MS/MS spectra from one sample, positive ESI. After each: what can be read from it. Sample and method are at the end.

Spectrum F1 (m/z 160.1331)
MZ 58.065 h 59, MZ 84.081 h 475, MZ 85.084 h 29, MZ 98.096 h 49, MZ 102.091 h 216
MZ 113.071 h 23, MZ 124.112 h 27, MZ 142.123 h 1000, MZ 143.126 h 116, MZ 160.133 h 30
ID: The ion is C8H18NO2+. Estimated probability 1.00. Eluted at 1.4 min.
Assigned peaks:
  58.065 = C3H8N+
  84.081 = C5H10N+ (loss of C3H8O2)
  98.096 = C6H12N+ (loss of C2H6O2)
  102.091 = C5H12NO+ (loss of C3H6O)
  142.123 = C8H16NO+ (loss of H2O)
  160.133 = C8H18NO2+ (precursor)

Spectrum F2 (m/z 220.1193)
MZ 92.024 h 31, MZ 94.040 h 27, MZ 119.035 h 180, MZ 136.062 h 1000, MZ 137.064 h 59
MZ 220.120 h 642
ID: Likely formula C10H13N5O ([M+H]+, ion C10H14N5O+). Likely class: Imidazopyrimidines. Estimated probability 0.99. Eluted at 5.8 min.
Assigned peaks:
  119.035 = C5H3N4+
  136.062 = C5H6N5+ (loss of C5H8O)
  220.120 = C10H14N5O+ (precursor)
Chance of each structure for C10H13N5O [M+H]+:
  Zeatin, CC(=CCNc1nc[nH]c2ncnc1-2)CO 10%
  3-(6-aminopurin-9-yl)cyclopentan-1-ol, Nc1ncnc2c1ncn2C1CCC(O)C1 5%
  none of these 85%

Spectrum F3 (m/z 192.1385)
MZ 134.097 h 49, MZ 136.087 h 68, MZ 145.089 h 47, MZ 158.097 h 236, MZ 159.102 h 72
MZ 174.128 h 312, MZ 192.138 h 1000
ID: Likely formula C12H17NO ([M+H]+, ion C12H18NO+). Estimated probability 0.97. Eluted at 6.4 min.
Assigned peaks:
  134.097 = C9H12N+ (loss of C3H6O)
  145.089 = C10H11N+•
  158.097 = C11H12N+ (loss of CH6O)
  174.128 = C12H16N+ (loss of H2O)
  192.138 = C12H18NO+ (precursor)

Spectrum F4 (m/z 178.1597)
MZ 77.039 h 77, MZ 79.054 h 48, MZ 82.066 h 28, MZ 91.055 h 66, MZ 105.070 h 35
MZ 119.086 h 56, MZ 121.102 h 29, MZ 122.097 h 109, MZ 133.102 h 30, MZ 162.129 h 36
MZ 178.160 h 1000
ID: Likely formula C12H19N ([M+H]+, ion C12H20N+). Estimated probability 0.94. Eluted at 7.9 min.
Assigned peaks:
  77.039 = C6H5+
  79.054 = C6H7+ (loss of C6H13N)
  82.066 = C5H8N+ (loss of C7H12)
  91.055 = C7H7+ (loss of C5H13N)
  105.070 = C8H9+ (loss of C4H11N)
  119.086 = C9H11+ (loss of C3H9N)
  122.097 = C8H12N+ (loss of C4H8)
  133.102 = C10H13+ (loss of C2H7N)
  162.129 = C11H16N+ (loss of CH4)
  178.160 = C12H20N+ (precursor)

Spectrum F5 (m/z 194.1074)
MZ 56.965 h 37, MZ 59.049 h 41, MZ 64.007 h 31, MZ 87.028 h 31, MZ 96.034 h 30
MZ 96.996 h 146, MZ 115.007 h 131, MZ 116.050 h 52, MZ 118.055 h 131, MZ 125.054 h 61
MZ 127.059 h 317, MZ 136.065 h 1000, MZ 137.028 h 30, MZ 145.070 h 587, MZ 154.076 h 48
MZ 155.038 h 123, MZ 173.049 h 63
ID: No confident match or formula. Eluted at 5.0 min.

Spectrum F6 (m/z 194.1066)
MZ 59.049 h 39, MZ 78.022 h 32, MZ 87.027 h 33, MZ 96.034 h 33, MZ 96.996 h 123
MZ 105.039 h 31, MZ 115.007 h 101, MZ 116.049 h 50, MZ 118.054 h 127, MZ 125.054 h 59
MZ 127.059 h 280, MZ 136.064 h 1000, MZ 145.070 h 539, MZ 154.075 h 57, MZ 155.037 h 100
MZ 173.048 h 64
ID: No confident match or formula. Eluted at 5.0 min.

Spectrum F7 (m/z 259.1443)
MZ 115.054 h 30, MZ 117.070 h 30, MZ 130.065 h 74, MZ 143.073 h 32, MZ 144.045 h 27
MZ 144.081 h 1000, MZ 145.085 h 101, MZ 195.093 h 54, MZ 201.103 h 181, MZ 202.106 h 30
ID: Likely formula C15H18N2O2 ([M+H]+, ion C15H19N2O2+). Likely class: Indoles and derivatives. Estimated probability 0.97. Eluted at 7.9 min.
Assigned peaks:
  130.065 = C9H8N+
  144.081 = C10H10N+
  195.093 = C13H11N2+ (loss of C2H8O2)
  201.103 = C12H13N2O+ (loss of C3H6O)

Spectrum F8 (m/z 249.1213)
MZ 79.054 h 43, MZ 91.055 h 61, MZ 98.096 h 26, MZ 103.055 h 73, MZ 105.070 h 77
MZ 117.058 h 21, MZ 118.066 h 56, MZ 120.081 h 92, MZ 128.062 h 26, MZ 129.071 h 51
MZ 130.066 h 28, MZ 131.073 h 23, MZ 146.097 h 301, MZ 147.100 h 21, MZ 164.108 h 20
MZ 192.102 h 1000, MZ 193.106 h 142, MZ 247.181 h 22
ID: Likely formula C11H18N2O3 ([M+Na]+, ion C11H18N2NaO3+). Likely class: Carboxylic acids and derivatives. This ion alone may not settle the call. Estimated probability 0.91. Eluted at 6.8 min.
Assigned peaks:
  79.054 = C6H7+
  91.055 = C7H7+
  103.055 = C8H7+
  105.070 = C8H9+
  118.066 = C8H8N+
  120.081 = C8H10N+
  129.071 = C10H9+
  146.097 = C10H12N+
  192.102 = C11H14NO2+ (loss of H4NNaO)

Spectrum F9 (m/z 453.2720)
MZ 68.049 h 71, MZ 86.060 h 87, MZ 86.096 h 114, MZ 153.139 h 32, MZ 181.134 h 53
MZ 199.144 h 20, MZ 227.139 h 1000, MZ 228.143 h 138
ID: The ion is C22H37N4O6+. Likely class: Carboxylic acids and derivatives. Estimated probability 1.00. Eluted at 7.0 min.
Assigned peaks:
  68.049 = C4H6N+
  86.060 = C4H8NO+
  86.096 = C5H12N+
  181.134 = C10H17N2O+
  227.139 = C11H19N2O3+

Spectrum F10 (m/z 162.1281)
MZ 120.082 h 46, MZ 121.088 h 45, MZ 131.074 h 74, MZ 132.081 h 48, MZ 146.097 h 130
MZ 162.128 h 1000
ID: Likely formula C11H15N ([M+H]+, ion C11H16N+). Estimated probability 0.93. Eluted at 8.0 min.
Assigned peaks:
  121.088 = C8H11N+•
  132.081 = C9H10N+ (loss of C2H6)
  146.097 = C10H12N+ (loss of CH4)
  162.128 = C11H16N+ (precursor)
Chance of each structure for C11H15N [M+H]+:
  N,N-dimethyl-4-prop-2-enylaniline, C=CCc1ccc(N(C)C)cc1 23%
  5-ethyl-2-(2-methylprop-1-enyl)pyridine, CCc1ccc(C=C(C)C)nc1 3%
  none of these 74%

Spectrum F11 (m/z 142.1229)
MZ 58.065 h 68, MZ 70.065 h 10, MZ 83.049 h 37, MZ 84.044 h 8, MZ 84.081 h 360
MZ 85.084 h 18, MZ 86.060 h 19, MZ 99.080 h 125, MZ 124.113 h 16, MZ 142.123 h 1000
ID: The ion is C8H16NO+. Estimated probability 0.99. Eluted at 1.4 min.
Assigned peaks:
  58.065 = C3H8N+ (loss of C5H8O)
  83.049 = C5H7O+ (loss of C3H9N)
  84.081 = C5H10N+ (loss of C3H6O)
  86.060 = C4H8NO+ (loss of C4H8)
  99.080 = C6H11O+ (loss of C2H5N)
  124.113 = C8H14N+ (loss of H2O)
  142.123 = C8H16NO+ (precursor)

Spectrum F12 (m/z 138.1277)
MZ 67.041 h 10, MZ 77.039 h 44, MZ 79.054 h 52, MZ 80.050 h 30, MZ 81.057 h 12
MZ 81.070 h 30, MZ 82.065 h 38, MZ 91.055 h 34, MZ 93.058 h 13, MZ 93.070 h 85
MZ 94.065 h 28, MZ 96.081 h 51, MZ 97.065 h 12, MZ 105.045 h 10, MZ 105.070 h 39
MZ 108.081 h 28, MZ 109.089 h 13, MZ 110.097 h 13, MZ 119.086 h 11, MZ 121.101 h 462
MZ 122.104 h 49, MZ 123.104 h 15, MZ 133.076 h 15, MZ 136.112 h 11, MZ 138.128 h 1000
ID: The ion is C9H16N+. Estimated probability 1.00. Eluted at 5.5 min.
Assigned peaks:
  79.054 = C6H7+ (loss of C3H9N)
  80.050 = C5H6N+ (loss of C4H10)
  81.070 = C6H9+ (loss of C3H7N)
  82.065 = C5H8N+ (loss of C4H8)
  93.070 = C7H9+ (loss of C2H7N)
  94.065 = C6H8N+ (loss of C3H8)
  96.081 = C6H10N+ (loss of C3H6)
  108.081 = C7H10N+ (loss of C2H6)
  121.101 = C9H13+ (loss of NH3)
  138.128 = C9H16N+ (precursor)

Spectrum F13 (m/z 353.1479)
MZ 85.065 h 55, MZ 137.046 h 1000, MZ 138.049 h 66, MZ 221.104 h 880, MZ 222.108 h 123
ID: Likely formula C15H20N4O6 ([M+H]+, ion C15H21N4O6+). Likely class: Purine nucleosides. Estimated probability 0.96. Eluted at 6.6 min.
Assigned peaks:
  85.065 = C5H9O+
  137.046 = C5H5N4O+
  221.104 = C10H13N4O2+

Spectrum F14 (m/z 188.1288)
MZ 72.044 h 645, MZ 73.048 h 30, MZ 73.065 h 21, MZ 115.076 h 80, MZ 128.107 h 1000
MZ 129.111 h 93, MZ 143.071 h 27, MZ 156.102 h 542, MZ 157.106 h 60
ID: Likely formula C9H17NO3 ([M+H]+, ion C9H18NO3+). Estimated probability 0.95. Eluted at 8.3 min.
Assigned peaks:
  72.044 = C3H6NO+
  115.076 = C6H11O2+ (loss of C3H7NO)
  128.107 = C7H14NO+ (loss of C2H4O2)
  156.102 = C8H14NO2+ (loss of CH4O)
Chance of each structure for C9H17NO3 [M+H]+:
  methyl 6-(dimethylamino)-6-oxohexanoate, COC(=O)CCCCC(=O)N(C)C 7%
  7-(dimethylamino)-7-oxoheptanoic acid, CN(C)C(=O)CCCCCC(=O)O 6%
  methyl 5-(dimethylamino)-2-methyl-5-oxopentanoate, COC(=O)C(C)CCC(=O)N(C)C 5%
  none of these 82%

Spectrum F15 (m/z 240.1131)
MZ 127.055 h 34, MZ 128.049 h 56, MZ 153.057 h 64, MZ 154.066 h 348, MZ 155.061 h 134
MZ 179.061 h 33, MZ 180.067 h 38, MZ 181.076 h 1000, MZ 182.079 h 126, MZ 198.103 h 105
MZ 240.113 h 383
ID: Likely formula C14H13N3O ([M+H]+, ion C14H14N3O+). Estimated probability 0.99. Eluted at 7.7 min.
Assigned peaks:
  128.049 = C9H6N+
  154.066 = C11H8N+ (loss of C3H6N2O)
  181.076 = C12H9N2+ (loss of C2H5NO)
  198.103 = C12H12N3+ (loss of C2H2O)
  240.113 = C14H14N3O+ (precursor)
Chance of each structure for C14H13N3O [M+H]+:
  CC(=O)NCc1nccc2c1[nH]c1ccccc12 (in silico) 17%
  N-[3-(5-cyano-1H-indol-3-yl)prop-2-enyl]acetamide, CC(=O)NCC=Cc1c[nH]c2ccc(C#N)cc12 4%
  none of these 79%

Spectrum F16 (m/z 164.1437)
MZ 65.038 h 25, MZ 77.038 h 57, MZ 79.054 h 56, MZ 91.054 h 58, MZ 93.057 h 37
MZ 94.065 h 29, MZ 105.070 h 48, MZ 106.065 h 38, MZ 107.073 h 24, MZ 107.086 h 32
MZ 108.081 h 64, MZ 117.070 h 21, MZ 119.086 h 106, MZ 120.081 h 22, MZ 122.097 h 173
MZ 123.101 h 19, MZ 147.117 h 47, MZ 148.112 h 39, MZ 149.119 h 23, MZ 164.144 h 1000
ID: Likely formula C11H17N ([M+H]+, ion C11H18N+). Estimated probability 0.99. Eluted at 7.2 min.
Assigned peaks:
  65.038 = C5H5+ (loss of C6H13N)
  77.038 = C6H5+ (loss of C5H13N)
  79.054 = C6H7+ (loss of C5H11N)
  91.054 = C7H7+ (loss of C4H11N)
  93.057 = C6H7N+•
  94.065 = C6H8N+ (loss of C5H10)
  105.070 = C8H9+ (loss of C3H9N)
  106.065 = C7H8N+ (loss of C4H10)
  107.073 = C7H9N+•
  107.086 = C8H11+ (loss of C3H7N)
  108.081 = C7H10N+ (loss of C4H8)
  119.086 = C9H11+ (loss of C2H7N)
  120.081 = C8H10N+ (loss of C3H8)
  122.097 = C8H12N+ (loss of C3H6)
  147.117 = C11H15+ (loss of NH3)
  148.112 = C10H14N+ (loss of CH4)
  149.119 = C10H15N+•
  164.144 = C11H18N+ (precursor)

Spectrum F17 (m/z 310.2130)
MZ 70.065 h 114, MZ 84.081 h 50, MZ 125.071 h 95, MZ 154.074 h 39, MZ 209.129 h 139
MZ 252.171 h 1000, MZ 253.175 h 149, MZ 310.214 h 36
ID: Formula C16H27N3O3 ([M+H]+), rings plus double bonds: 5. No structure assigned. Eluted at 6.1 min.
Assigned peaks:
  70.065 = C4H8N+
  84.081 = C5H10N+
  125.071 = C6H9N2O+
  209.129 = C11H17N2O2+
  252.171 = C13H22N3O2+ (loss of C3H6O)
  310.214 = C16H28N3O3+ (precursor)

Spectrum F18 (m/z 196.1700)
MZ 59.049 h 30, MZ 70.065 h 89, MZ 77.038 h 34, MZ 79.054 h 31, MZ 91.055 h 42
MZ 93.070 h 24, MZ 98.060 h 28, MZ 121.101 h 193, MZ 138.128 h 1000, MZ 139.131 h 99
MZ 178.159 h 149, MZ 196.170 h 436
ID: The ion is C12H22NO+. Estimated probability 1.00. Eluted at 6.2 min.
Assigned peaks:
  70.065 = C4H8N+
  91.055 = C7H7+
  121.101 = C9H13+ (loss of C3H9NO)
  138.128 = C9H16N+ (loss of C3H6O)
  178.159 = C12H20N+ (loss of H2O)
  196.170 = C12H22NO+ (precursor)

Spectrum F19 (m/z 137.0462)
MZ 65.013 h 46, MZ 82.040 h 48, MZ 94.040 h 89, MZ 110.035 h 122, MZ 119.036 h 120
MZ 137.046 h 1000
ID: Likely formula C5H4N4O ([M+H]+, ion C5H5N4O+). Estimated probability 0.96. Eluted at 1.9 min.
Assigned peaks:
  65.013 = C3HN2+ (loss of C2H4N2O)
  82.040 = C3H4N3+ (loss of C2HNO)
  94.040 = C4H4N3+ (loss of HNCO)
  110.035 = C4H4N3O+ (loss of HCN)
  119.036 = C5H3N4+ (loss of H2O)
  137.046 = C5H5N4O+ (precursor)
Chance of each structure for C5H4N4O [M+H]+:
  Hypoxanthine, Oc1ncnc2nc[nH]c12 38%
  Allopurinol, Oc1ncnc2n[nH]cc12 7%
  4-amino-1H-imidazole-5-carbonyl cyanide, N#CC(=O)c1[nH]cnc1N 5%
  none of these 50%

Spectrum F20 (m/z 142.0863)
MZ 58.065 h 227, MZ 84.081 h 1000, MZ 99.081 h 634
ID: Likely formula C7H11NO2 ([M+H]+, ion C7H12NO2+). Estimated probability 0.90. Eluted at 1.6 min.
Assigned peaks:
  58.065 = C3H8N+ (loss of C4H4O2)
  84.081 = C5H10N+ (loss of C2H2O2)
  99.081 = C6H11O+ (loss of HNCO)

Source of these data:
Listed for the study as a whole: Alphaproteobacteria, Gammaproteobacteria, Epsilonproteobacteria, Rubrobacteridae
Acquired on: maXis
This injection: extract: acetone extract of biomass; material: bacterial cells; method: C18 reversed phase, positive ESI, maXis QToF
Title: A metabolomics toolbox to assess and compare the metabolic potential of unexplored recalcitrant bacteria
Keywords: recalcitrant bacteria, marine bacteria, soil bacteria, novel bacteria species
MassIVE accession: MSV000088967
